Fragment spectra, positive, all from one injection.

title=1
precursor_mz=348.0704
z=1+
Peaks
(136.062,999)[C5H6N5+] (97.029,62)[C5H5O2+] (283.913,53) (306.921,43)
//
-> adenosine 5'-monophosphate, Nc1ncnc2c1ncn2C1OC(COP(=O)(O)O)C(O)C1O or a close isomer (C10H14N5O7P, [M+H]+). Likely class: Purine nucleotides. (p = 0.94).
Structure candidates for C10H14N5O7P [M+H]+, most likely first: adenosine 5'-monophosphate, Nc1ncnc2c1ncn2C1OC(COP(=O)(O)O)C(O)C1O (44%); 2'-Adenylic acid, Nc1ncnc2c1ncn2C1OC(CO)C(O)C1OP(=O)(O)O (13%); 3'-AMP, Nc1ncnc2c1ncn2C1OC(CO)C(OP(=O)(O)O)C1O (11%); not listed (32%)

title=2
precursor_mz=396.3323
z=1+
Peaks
(89.060,999)[C4H9O2+] (85.101,295)[C6H13+] (133.086,289)[C6H13O3+] (301.027,276)
(105.034,250)[C7H5O+] (57.070,234)[C4H9+] (259.070,234) (159.931,203)
(56.989,196)
//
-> Ion C20H46NO6+, likely [M+NH4]+ of C20H42O6; structure open. Likely class: Organooxygen compounds. (p = 0.92).
Structure candidates for C20H42O6 [M+NH4]+, most likely first: 2-[2-[2-[2-(2-decoxyethoxy)ethoxy]ethoxy]ethoxy]ethanol, CCCCCCCCCCOCCOCCOCCOCCOCCO (49%); CCCCCCC(C)CCOCCOCCOCCOCCOCCO (4%); CCCCC(C)CCCCOCCOCCOCCOCCOCCO (3%); not listed (44%)

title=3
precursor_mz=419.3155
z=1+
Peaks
(149.024,999)[C8H5O3+] (71.086,753)[C5H11+] (85.102,421)[C6H13+] (57.071,395)[C4H9+]
(301.044,56) (337.660,43)
//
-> Level 4: C26H42O4 | [M+H]+.

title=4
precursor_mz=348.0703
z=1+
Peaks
(136.062,999)[C5H6N5+] (97.029,75)[C5H5O2+] (98.984,43)[H4O4P+]
//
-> adenosine 5'-monophosphate, Nc1ncnc2c1ncn2C1OC(COP(=O)(O)O)C(O)C1O or a close isomer (C10H14N5O7P, [M+H]+). Likely class: Purine nucleotides. (p = 0.94).
Structure candidates for C10H14N5O7P [M+H]+, most likely first: adenosine 5'-monophosphate, Nc1ncnc2c1ncn2C1OC(COP(=O)(O)O)C(O)C1O (44%); 2'-Adenylic acid, Nc1ncnc2c1ncn2C1OC(CO)C(O)C1OP(=O)(O)O (13%); 3'-AMP, Nc1ncnc2c1ncn2C1OC(CO)C(OP(=O)(O)O)C1O (11%); not listed (32%)

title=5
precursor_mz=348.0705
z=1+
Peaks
(136.062,999)[C5H6N5+] (97.029,67)[C5H5O2+]
//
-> adenosine 5'-monophosphate, Nc1ncnc2c1ncn2C1OC(COP(=O)(O)O)C(O)C1O or a close isomer (C10H14N5O7P, [M+H]+). Likely class: Purine nucleotides. (p = 0.95).
Structure candidates for C10H14N5O7P [M+H]+, most likely first: adenosine 5'-monophosphate, Nc1ncnc2c1ncn2C1OC(COP(=O)(O)O)C(O)C1O (44%); 2'-Adenylic acid, Nc1ncnc2c1ncn2C1OC(CO)C(O)C1OP(=O)(O)O (13%); 3'-AMP, Nc1ncnc2c1ncn2C1OC(CO)C(OP(=O)(O)O)C1O (11%); not listed (32%)

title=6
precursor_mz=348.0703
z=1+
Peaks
(136.062,999)[C5H6N5+] (97.029,71)[C5H5O2+] (306.921,47) (283.913,40)
//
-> adenosine 5'-monophosphate, Nc1ncnc2c1ncn2C1OC(COP(=O)(O)O)C(O)C1O or a close isomer (C10H14N5O7P, [M+H]+). Likely class: Purine nucleotides. (p = 0.95).
Structure candidates for C10H14N5O7P [M+H]+, most likely first: adenosine 5'-monophosphate, Nc1ncnc2c1ncn2C1OC(COP(=O)(O)O)C(O)C1O (44%); 2'-Adenylic acid, Nc1ncnc2c1ncn2C1OC(CO)C(O)C1OP(=O)(O)O (13%); 3'-AMP, Nc1ncnc2c1ncn2C1OC(CO)C(OP(=O)(O)O)C1O (11%); not listed (32%)

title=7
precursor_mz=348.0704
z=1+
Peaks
(136.062,999)[C5H6N5+] (97.029,67)[C5H5O2+]
//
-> adenosine 5'-monophosphate, Nc1ncnc2c1ncn2C1OC(COP(=O)(O)O)C(O)C1O or a close isomer (C10H14N5O7P, [M+H]+). Likely class: Purine nucleotides. (p = 0.94).
Structure candidates for C10H14N5O7P [M+H]+, most likely first: adenosine 5'-monophosphate, Nc1ncnc2c1ncn2C1OC(COP(=O)(O)O)C(O)C1O (44%); 2'-Adenylic acid, Nc1ncnc2c1ncn2C1OC(CO)C(O)C1OP(=O)(O)O (13%); 3'-AMP, Nc1ncnc2c1ncn2C1OC(CO)C(OP(=O)(O)O)C1O (11%); not listed (32%)

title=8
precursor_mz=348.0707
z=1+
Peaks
(136.062,999)[C5H6N5+] (97.029,102)[C5H5O2+] (306.921,57) (222.898,48)
(282.915,42) (84.081,41)[C5H10N+]
//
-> adenosine 5'-monophosphate, Nc1ncnc2c1ncn2C1OC(COP(=O)(O)O)C(O)C1O or a close isomer (C10H14N5O7P, [M+H]+). Likely class: Purine nucleotides. (p = 0.94).
Structure candidates for C10H14N5O7P [M+H]+, most likely first: adenosine 5'-monophosphate, Nc1ncnc2c1ncn2C1OC(COP(=O)(O)O)C(O)C1O (44%); 2'-Adenylic acid, Nc1ncnc2c1ncn2C1OC(CO)C(O)C1OP(=O)(O)O (13%); 3'-AMP, Nc1ncnc2c1ncn2C1OC(CO)C(OP(=O)(O)O)C1O (11%); not listed (32%)

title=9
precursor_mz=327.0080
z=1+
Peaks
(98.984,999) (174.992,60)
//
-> Ion formula C9H19Cl3O4P+; adduct and structure open. Likely class: Organic phosphoric acids and derivatives. (p = 0.98).
Structure candidates for C9H18Cl3O4P [M+H]+, most likely first: Tris(1-chloro-2-propyl)phosphate, CC(CCl)OP(=O)(OC(C)CCl)OC(C)CCl (28%); bis(1-chloropropan-2-yl) 2-chloropropyl phosphate, CC(Cl)COP(=O)(OC(C)CCl)OC(C)CCl (5%); Tris(2-chloropropyl) phosphate, CC(Cl)COP(=O)(OCC(C)Cl)OCC(C)Cl (4%); not listed (63%)

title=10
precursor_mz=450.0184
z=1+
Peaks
(200.932,999) (97.029,260)[C5H5O2+] (216.988,260)[C5H7NaO6P+] (136.062,228)[C5H6N5+ protonated adenine]
(250.094,197) (296.953,62) (198.977,60)[C5H5NaO5P+] (120.967,60)
(119.011,41)[C5H4NaO2+]
//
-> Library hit: Adenosine 5'-diphosphate; C10H15N5O10P2; [M+Na]+; Nc1ncnc2c1ncn2C1OC(COP(=O)(O)OP(=O)(O)O)C(O)C1O. Class: Purine nucleotides.

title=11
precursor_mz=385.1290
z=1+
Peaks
(136.062,999)[C5H6N5+ protonated adenine] (134.027,815)[C4H8NO2S+ (*SCCC(N)C(=O)O)] (88.022,328)[C3H6NS+] (164.931,171)
(70.066,51) (97.029,47)[C5H5O2+] (138.055,45) (142.948,44)
(86.097,43)
//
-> Putatively S-adenosylhomocysteine (C14H20N6O5S, [M+H]+): Nc1ncnc2c1ncn2C1OC(CSCCC(N)C(=O)O)C(O)C1O. Class: 5-deoxyribonucleosides.

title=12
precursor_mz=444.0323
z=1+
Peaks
(152.058,999)[C5H6N5O+] (91.058,330) (73.048,275) (359.025,150)
(167.054,138) (149.046,109) (97.029,85)[C5H5O2+] (225.042,75)[C9H10N2O3P+]
(136.062,52)[C5H6N5+] (342.997,49) (164.932,47) (324.987,42)
//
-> Ion C10H16N5O11P2+, likely [M+H]+ of C10H15N5O11P2; structure open. Likely class: Purine nucleotides. (p = 0.95).
Structure candidates for C10H15N5O11P2 [M+H]+, most likely first: Guanosine diphosphate, Nc1nc(=O)c2ncn(C3OC(COP(=O)(O)OP(=O)(O)O)C(O)C3O)c2[nH]1 (30%); N=C1c2ncn(C3OC(COP(=O)(O)OP(=O)(O)O)C(O)C3O)c2NC2ON12 (5%); Nc1nc2c(ncn2C2CC(O)C(C(OP(=O)(O)O)OP(=O)(O)O)O2)c(=O)[nH]1 (3%); not listed (62%)

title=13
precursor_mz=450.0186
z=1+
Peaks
(200.932,999) (97.029,271)[C5H5O2+] (216.988,269)[C5H7NaO6P+] (136.062,250)[C5H6N5+ protonated adenine]
(250.094,192) (296.953,69) (198.978,65)[C5H5NaO5P+] (120.966,61)
//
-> Putatively Adenosine 5'-diphosphate (C10H15N5O10P2, [M+Na]+): Nc1ncnc2c1ncn2C1OC(COP(=O)(O)OP(=O)(O)O)C(O)C1O. Class: Nucleosides, nucleotides, and analogues / Purine nucleotides.

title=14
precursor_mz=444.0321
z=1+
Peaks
(152.058,999)[C5H6N5O+] (91.058,296) (73.048,250) (359.025,145)
(167.054,118) (149.046,96) (97.029,80)[C5H5O2+] (225.043,77)[C9H10N2O3P+]
(136.062,62)[C5H6N5+] (342.999,44)
//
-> Ion C10H16N5O11P2+, likely [M+H]+ of C10H15N5O11P2; structure open. Likely class: Purine nucleotides. (p = 0.96).
Structure candidates for C10H15N5O11P2 [M+H]+, most likely first: Guanosine diphosphate, Nc1nc(=O)c2ncn(C3OC(COP(=O)(O)OP(=O)(O)O)C(O)C3O)c2[nH]1 (30%); N=C1c2ncn(C3OC(COP(=O)(O)OP(=O)(O)O)C(O)C3O)c2NC2ON12 (5%); Nc1nc2c(ncn2C2CC(O)C(C(OP(=O)(O)O)OP(=O)(O)O)O2)c(=O)[nH]1 (3%); not listed (62%)

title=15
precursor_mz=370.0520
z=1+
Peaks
(158.044,999)[C5H5N5Na+] (70.066,977)[C4H8N+] (136.062,839)[C5H6N5+] (91.058,815)
(120.966,644) (73.048,567) (285.011,518) (119.011,465)[C5H4NaO2+]
(84.081,425)[C5H10N+] (97.029,327)[C5H5O2+] (250.093,259) (110.072,236)[C5H8N3+]
(142.948,215) (129.102,198)
//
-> Ion formula C10H14N5NaO7P+; adduct and structure open. (p = 0.98).

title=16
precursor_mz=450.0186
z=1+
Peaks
(200.932,999) (97.029,285)[C5H5O2+] (136.062,272)[C5H6N5+ protonated adenine] (216.988,255)[C5H7NaO6P+]
(250.093,200) (296.954,81) (198.978,71)[C5H5NaO5P+] (129.102,68)
(120.966,63) (70.066,49) (152.057,45)
//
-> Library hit: Adenosine 5'-diphosphate; C10H15N5O10P2; [M+Na]+; Nc1ncnc2c1ncn2C1OC(COP(=O)(O)OP(=O)(O)O)C(O)C1O. (Nucleosides, nucleotides, and analogues > Purine nucleotides).

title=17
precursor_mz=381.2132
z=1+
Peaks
(207.113,999)[C11H15N2O2+] (84.082,610)[C5H10N+] (130.087,568)[C6H12NO2+] (147.113,539)[C6H15N2O2+]
(120.081,511)[C8H10N+] (129.102,380) (162.091,246)[C10H12NO+] (136.062,207)[C4H10NO4+]
(87.056,191)[C3H7N2O+] (86.097,158)[C5H12N+] (70.066,129)[C4H8N+] (381.211,114)[C18H29N4O5+ precursor]
(294.183,108) (60.045,84)[C2H6NO+]
//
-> Ion C18H29N4O5+, likely [M+H]+ of C18H28N4O5; structure open. Likely class: Polypeptides. (p = 1.00).
Structure candidates for C18H28N4O5 [M+H]+, most likely first: serylphenylalanyllysine, NCCCCC(NC(=O)C(Cc1ccccc1)NC(=O)C(N)CO)C(=O)O (49%); not listed (51%)

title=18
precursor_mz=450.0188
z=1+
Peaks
(200.932,999) (136.062,303) (97.029,283)[C5H5O2+] (216.988,230)[C5H7NaO6P+]
(250.093,187) (152.057,106) (70.066,73) (296.954,70)
(120.966,68) (198.977,58)[C5H5NaO5P+] (84.082,56) (129.102,41)
//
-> Neutral formula C10H15N5O10P2 ([M+Na]+); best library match Adenosine 5'-diphosphate, SMILES Nc1ncnc2c1ncn2C1OC(COP(=O)(O)OP(=O)(O)O)C(O)C1O. Class: Nucleosides, nucleotides, and analogues / Purine nucleotides.

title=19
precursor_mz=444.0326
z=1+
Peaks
(152.056,999)[C4H10NO5+] (91.058,263) (73.048,246) (359.026,157)
(167.055,128) (97.029,103)[C5H5O2+] (149.046,99) (136.062,89)[C5H6N5+]
(70.066,89)[C4H8N+] (225.043,81)[C9H10N2O3P+] (342.999,49)
//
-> Ion C10H16N5O11P2+, likely [M+H]+ of C10H15N5O11P2; structure open. Likely class: Purine nucleotides. (p = 0.95).
Structure candidates for C10H15N5O11P2 [M+H]+, most likely first: Guanosine diphosphate, Nc1nc(=O)c2ncn(C3OC(COP(=O)(O)OP(=O)(O)O)C(O)C3O)c2[nH]1 (30%); N=C1c2ncn(C3OC(COP(=O)(O)OP(=O)(O)O)C(O)C3O)c2NC2ON12 (5%); Nc1nc2c(ncn2C2CC(O)C(C(OP(=O)(O)O)OP(=O)(O)O)O2)c(=O)[nH]1 (3%); not listed (62%)

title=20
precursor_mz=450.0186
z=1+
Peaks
(200.932,999) (136.062,356)[C5H6N5+ protonated adenine] (97.029,310)[C5H5O2+] (216.988,277)[C5H7NaO6P+]
(250.094,221) (152.056,85) (296.954,75)[C5H8NaO9P2+] (198.978,68)[C5H5NaO5P+]
(120.967,61) (126.055,59) (84.045,49) (70.066,41)
//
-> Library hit: Adenosine 5'-diphosphate; C10H15N5O10P2; [M+Na]+; Nc1ncnc2c1ncn2C1OC(COP(=O)(O)OP(=O)(O)O)C(O)C1O. (Nucleosides, nucleotides, and analogues / Purine nucleotides).

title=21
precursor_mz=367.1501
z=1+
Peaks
(230.080,999)[C10H14O6+•] (156.081,612)[C11H10N+] (144.081,580)[C10H10N+] (184.076,517)[C12H10NO+]
(188.070,467) (229.098,443)[C13H13N2O2+] (202.087,428)[C12H12NO2+] (170.059,422)
(182.060,289)[C12H8NO+] (332.114,270)[C17H18NO6+ loss of H2O + NH3] (130.065,229)[C9H8N+] (168.081,226)[C12H10N+]
(258.111,219)[C12H18O6+•] (160.075,191)
//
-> Formula C17H22N2O7, ion [M+H]+. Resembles 1-beta-D-Glucopyranosyl-L-tryptophan (NC(Cc1cn(C2OC(CO)C(O)C(O)C2O)c2ccccc12)C(=O)O) but not peak for peak; possibly an isomer. Class: Nucleoside and nucleotide analogues.

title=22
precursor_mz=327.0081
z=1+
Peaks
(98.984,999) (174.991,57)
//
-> Ion formula C9H19Cl3O4P+; adduct and structure open. Likely class: Organic phosphoric acids and derivatives. (p = 0.98).
Structure candidates for C9H18Cl3O4P [M+H]+, most likely first: Tris(1-chloro-2-propyl)phosphate, CC(CCl)OP(=O)(OC(C)CCl)OC(C)CCl (28%); bis(1-chloropropan-2-yl) 2-chloropropyl phosphate, CC(Cl)COP(=O)(OC(C)CCl)OC(C)CCl (5%); Tris(2-chloropropyl) phosphate, CC(Cl)COP(=O)(OCC(C)Cl)OCC(C)Cl (4%); not listed (63%)

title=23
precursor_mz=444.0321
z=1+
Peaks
(152.057,999)[C5H6N5O+] (91.058,342) (73.048,261) (359.025,175)
(167.054,154) (149.045,103) (97.029,89)[C5H5O2+] (70.066,87)[C4H8N+]
(136.062,77) (225.043,74)[C9H10N2O3P+] (342.998,54) (324.987,40)
//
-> Ion C10H16N5O11P2+, likely [M+H]+ of C10H15N5O11P2; structure open. Likely class: Purine nucleotides. (p = 0.96).
Structure candidates for C10H15N5O11P2 [M+H]+, most likely first: Guanosine diphosphate, Nc1nc(=O)c2ncn(C3OC(COP(=O)(O)OP(=O)(O)O)C(O)C3O)c2[nH]1 (30%); N=C1c2ncn(C3OC(COP(=O)(O)OP(=O)(O)O)C(O)C3O)c2NC2ON12 (5%); Nc1nc2c(ncn2C2CC(O)C(C(OP(=O)(O)O)OP(=O)(O)O)O2)c(=O)[nH]1 (3%); not listed (62%)

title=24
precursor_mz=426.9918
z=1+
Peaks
(136.062,999) (97.029,70)[C5H5O2+] (200.932,63) (348.072,44)
//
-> Ion C9H14N2NaO12P2+, likely [M+Na]+ of C9H14N2O12P2; structure open. Likely class: Pyrimidine nucleotides. This ion alone may not settle the call. (p = 0.91).

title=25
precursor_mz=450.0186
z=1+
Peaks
(200.932,999) (136.062,333)[C5H6N5+ protonated adenine] (97.029,309)[C5H5O2+] (216.988,235)[C5H7NaO6P+]
(250.093,183) (126.055,91) (152.057,83) (296.955,70)
(84.045,66) (120.966,64) (198.978,57)[C5H5NaO5P+] (164.932,57)
//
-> [M+Na]+ of Adenosine 5'-diphosphate (C10H15N5O10P2); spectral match. P(=O)(O)(OCC1OC(n2cnc3c(N)ncnc32)C(O)C1O)OP(=O)(O)O. Belongs to Nucleosides, nucleotides, and analogues > Purine nucleotides.

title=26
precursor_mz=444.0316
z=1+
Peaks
(152.056,999)[C4H10NO5+] (91.058,260) (73.048,222) (359.026,119)
(167.055,117)[C5H11O6+] (97.029,95)[C5H5O2+] (149.044,78)[C5H9O5+] (225.043,65)[C9H10N2O3P+]
(136.062,62)[C5H6N5+] (70.066,61)[C4H8N+]
//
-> Ion C10H16N5O11P2+, likely [M+H]+ of C10H15N5O11P2; structure open. Likely class: Purine nucleotides. (p = 0.96).
Structure candidates for C10H15N5O11P2 [M+H]+, most likely first: Guanosine diphosphate, Nc1nc(=O)c2ncn(C3OC(COP(=O)(O)OP(=O)(O)O)C(O)C3O)c2[nH]1 (30%); N=C1c2ncn(C3OC(COP(=O)(O)OP(=O)(O)O)C(O)C3O)c2NC2ON12 (5%); Nc1nc2c(ncn2C2CC(O)C(C(OP(=O)(O)O)OP(=O)(O)O)O2)c(=O)[nH]1 (3%); not listed (62%)

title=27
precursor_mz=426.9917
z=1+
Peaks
(136.062,999) (200.932,72) (97.029,67)[C5H5O2+]
//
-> Ion C9H14N2NaO12P2+, likely [M+Na]+ of C9H14N2O12P2; structure open. Likely class: Pyrimidine nucleotides. This ion alone may not settle the call. (p = 0.91).

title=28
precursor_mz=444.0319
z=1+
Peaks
(152.058,999)[C5H6N5O+] (91.058,245) (73.048,199) (359.025,134)
(167.054,110) (149.046,84) (136.062,76)[C5H6N5+] (97.029,75)[C5H5O2+]
(129.102,59)[C6H13N2O+] (225.043,59)[C9H10N2O3P+] (70.066,55)[C4H8N+] (120.082,53)[C8H10N+]
(342.997,44)
//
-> Ion C10H16N5O11P2+, likely [M+H]+ of C10H15N5O11P2; structure open. Likely class: Purine nucleotides. (p = 0.96).
Structure candidates for C10H15N5O11P2 [M+H]+, most likely first: Guanosine diphosphate, Nc1nc(=O)c2ncn(C3OC(COP(=O)(O)OP(=O)(O)O)C(O)C3O)c2[nH]1 (30%); N=C1c2ncn(C3OC(COP(=O)(O)OP(=O)(O)O)C(O)C3O)c2NC2ON12 (5%); Nc1nc2c(ncn2C2CC(O)C(C(OP(=O)(O)O)OP(=O)(O)O)O2)c(=O)[nH]1 (3%); not listed (62%)

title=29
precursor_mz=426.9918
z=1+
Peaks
(136.062,999) (97.029,67)[C5H5O2+] (200.932,61)
//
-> Ion C9H14N2NaO12P2+, likely [M+Na]+ of C9H14N2O12P2; structure open. Likely class: Pyrimidine nucleotides. This ion alone may not settle the call. (p = 0.90).

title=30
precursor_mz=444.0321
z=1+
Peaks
(152.056,999)[C4H10NO5+] (91.058,273) (73.048,242) (359.025,154)
(120.082,149)[C8H10N+] (167.055,119) (149.046,94) (97.029,75)[C5H5O2+]
(70.066,72)[C4H8N+] (225.043,67)[C9H10N2O3P+] (129.102,60)[C6H13N2O+] (342.998,49)
(136.063,46)[C5H6N5+] (324.986,44)
//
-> Ion C10H16N5O11P2+, likely [M+H]+ of C10H15N5O11P2; structure open. Likely class: Purine nucleotides. (p = 0.95).
Structure candidates for C10H15N5O11P2 [M+H]+, most likely first: Guanosine diphosphate, Nc1nc(=O)c2ncn(C3OC(COP(=O)(O)OP(=O)(O)O)C(O)C3O)c2[nH]1 (30%); N=C1c2ncn(C3OC(COP(=O)(O)OP(=O)(O)O)C(O)C3O)c2NC2ON12 (5%); Nc1nc2c(ncn2C2CC(O)C(C(OP(=O)(O)O)OP(=O)(O)O)O2)c(=O)[nH]1 (3%); not listed (62%)

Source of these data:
Organism listed for the study: Rattus norvegicus
Mass spectrometer: Thermo Q Exactive HF-X Orbitrap
Method: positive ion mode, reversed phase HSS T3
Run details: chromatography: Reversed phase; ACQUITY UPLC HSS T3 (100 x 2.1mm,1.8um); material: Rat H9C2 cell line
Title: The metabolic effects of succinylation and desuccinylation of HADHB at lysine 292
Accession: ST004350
